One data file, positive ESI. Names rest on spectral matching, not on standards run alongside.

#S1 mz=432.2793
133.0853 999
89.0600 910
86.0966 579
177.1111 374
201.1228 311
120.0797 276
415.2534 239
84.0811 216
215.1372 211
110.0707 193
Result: The ion is C18H42NO10+. Class: Organooxygen compounds. Estimated probability 1.00. Observed at 3.8 min.

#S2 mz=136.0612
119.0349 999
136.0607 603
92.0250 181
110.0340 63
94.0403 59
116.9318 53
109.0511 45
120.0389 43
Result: The ion is C5H6N5+. Class: Imidazopyrimidines. Estimated probability 1.00. Observed at 0.9 min.

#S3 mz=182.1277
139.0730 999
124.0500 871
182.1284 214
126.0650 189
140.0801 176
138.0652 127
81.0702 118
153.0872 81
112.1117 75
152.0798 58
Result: Ion C9H16N3O+, likely [M+H]+ of C9H15N3O; structure open. Estimated probability 0.97. Observed at 3.8 min.

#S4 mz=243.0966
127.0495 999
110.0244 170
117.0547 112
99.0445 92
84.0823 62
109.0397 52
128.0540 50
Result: Level 2: Thymidine | C10H14N2O5 | [M+H]+ | Cc1cn(C2CC(O)C(CO)O2)c(=O)[nH]c1=O. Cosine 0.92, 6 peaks. Observed at 1.9 min.

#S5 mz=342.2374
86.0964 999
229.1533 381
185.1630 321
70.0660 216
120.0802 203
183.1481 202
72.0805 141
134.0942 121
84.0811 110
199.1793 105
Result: Ion C17H32N3O4+, likely [M+H]+ of C17H31N3O4; structure open. Estimated probability 0.97. Observed at 3.9 min.

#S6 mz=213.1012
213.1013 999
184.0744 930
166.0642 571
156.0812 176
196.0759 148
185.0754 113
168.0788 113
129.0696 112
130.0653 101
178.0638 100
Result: Ion C13H13N2O+; neutral C13H12N2O, RDBE 9; structure open. Observed at 3.5 min.

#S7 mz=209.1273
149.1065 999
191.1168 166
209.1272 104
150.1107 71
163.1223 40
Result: The ion is C11H17N2O2+. Estimated probability 0.99. Observed at 3.2 min.

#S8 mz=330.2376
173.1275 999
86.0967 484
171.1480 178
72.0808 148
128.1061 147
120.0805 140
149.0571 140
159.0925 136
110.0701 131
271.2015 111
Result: Ion C16H32N3O4+, likely [M+H]+ of C16H31N3O4; structure open. Estimated probability 0.92. Observed at 3.8 min.

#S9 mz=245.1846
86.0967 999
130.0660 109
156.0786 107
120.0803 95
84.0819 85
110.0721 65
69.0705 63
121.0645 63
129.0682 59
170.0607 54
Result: Ion C12H25N2O3+, likely [M+H]+ of C12H24N2O3; structure open. Class: Carboxylic acids and derivatives. Estimated probability 0.93. Observed at 3.5 min.
Chance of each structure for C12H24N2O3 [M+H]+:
  Leucylleucine, CC(C)CC(N)C(=O)NC(CC(C)C)C(=O)O (0.07)
  H-Leu-Ile-OH, CCC(C)C(NC(=O)C(N)CC(C)C)C(=O)O (0.04)
  other (0.89)

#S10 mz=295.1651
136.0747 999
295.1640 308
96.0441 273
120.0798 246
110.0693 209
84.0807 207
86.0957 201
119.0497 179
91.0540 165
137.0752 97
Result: Formula C15H22N2O4, ion [M+H]+. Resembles H-Tyr-Ile-OH (c1cc(O)ccc1CC(N)C(=O)NC(C(=O)O)C(C)CC) but not peak for peak; possibly an isomer. Class: Carboxylic acids and derivatives. Observed at 3.5 min.

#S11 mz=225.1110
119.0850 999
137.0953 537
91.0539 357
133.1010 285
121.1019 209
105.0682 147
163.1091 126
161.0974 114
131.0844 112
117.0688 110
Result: The ion is C12H17O4+. Estimated probability 1.00. Observed at 3.9 min.

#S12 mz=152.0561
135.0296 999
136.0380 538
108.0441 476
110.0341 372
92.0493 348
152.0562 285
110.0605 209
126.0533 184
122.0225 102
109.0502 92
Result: The ion is C5H6N5O+. Estimated probability 1.00. Observed at 0.9 min.

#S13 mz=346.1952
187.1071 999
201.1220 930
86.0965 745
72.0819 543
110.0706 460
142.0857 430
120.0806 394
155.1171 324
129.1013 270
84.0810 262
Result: Ion C15H28N3O6+, likely [M+H]+ of C15H27N3O6; structure open. Estimated probability 0.91. Observed at 3.6 min.

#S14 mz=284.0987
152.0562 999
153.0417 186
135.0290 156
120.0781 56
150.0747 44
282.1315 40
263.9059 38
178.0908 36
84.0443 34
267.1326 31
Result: Ion C10H14N5O5+, likely [M+H]+ of C10H13N5O5; structure open. Class: Purine nucleosides. Estimated probability 0.98. Observed at 1.4 min.
Chance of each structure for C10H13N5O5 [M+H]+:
  Guanosine, Nc1nc2c(ncn2C2OC(CO)C(O)C2O)c(=O)[nH]1 (0.21)
  other (0.79)

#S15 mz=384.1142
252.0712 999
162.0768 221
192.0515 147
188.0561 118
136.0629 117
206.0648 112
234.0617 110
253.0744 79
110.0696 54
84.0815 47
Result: [M+H]+ of C14H17N5O8. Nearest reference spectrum S-N6-succinyladenosine, n1cnc2c(ncn2C2OC(CO)C(O)C2O)c1NC(CC(=O)O)C(=O)O; the fit is partial, so an isomer is as likely. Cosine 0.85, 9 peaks. Observed at 3.2 min.

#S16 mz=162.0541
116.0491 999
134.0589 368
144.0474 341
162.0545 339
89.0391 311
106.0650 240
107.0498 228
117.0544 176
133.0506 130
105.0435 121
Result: Neutral formula C9H7NO2 ([M+H]+); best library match Jineol, SMILES Oc1cnc2c(O)cccc2c1. Class: Quinolines and derivatives. Observed at 0.9 min.

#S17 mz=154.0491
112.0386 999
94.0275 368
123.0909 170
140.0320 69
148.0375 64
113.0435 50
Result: Ion C7H8NO3+, likely [M+H]+ of C7H7NO3; structure open. Estimated probability 0.97. Observed at 3.4 min.

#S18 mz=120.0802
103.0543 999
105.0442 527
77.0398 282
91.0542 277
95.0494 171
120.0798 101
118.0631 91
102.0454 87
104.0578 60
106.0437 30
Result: The ion is C8H10N+. Possibly formed in the source. Estimated probability 1.00. Observed at 1.2 min.

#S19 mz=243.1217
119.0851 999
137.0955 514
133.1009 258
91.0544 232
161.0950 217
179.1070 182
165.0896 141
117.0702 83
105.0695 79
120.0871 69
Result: Ion C12H19O5+, likely [M+H]+ of C12H18O5; structure open. Estimated probability 0.97. Observed at 3.9 min.

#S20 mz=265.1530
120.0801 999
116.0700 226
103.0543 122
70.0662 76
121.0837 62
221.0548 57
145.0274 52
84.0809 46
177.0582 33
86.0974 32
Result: Ion C14H21N2O3+, likely [M+H]+ of C14H20N2O3; structure open. Class: Carboxylic acids and derivatives. Estimated probability 0.95. Observed at 3.5 min.

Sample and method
Sample origin: Mus musculus
Mass spectrometer: maXis
Preparation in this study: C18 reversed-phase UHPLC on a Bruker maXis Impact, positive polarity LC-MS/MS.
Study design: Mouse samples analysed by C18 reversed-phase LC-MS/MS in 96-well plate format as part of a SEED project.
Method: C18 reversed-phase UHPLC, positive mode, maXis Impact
Data set: SEED - select analysis files
MassIVE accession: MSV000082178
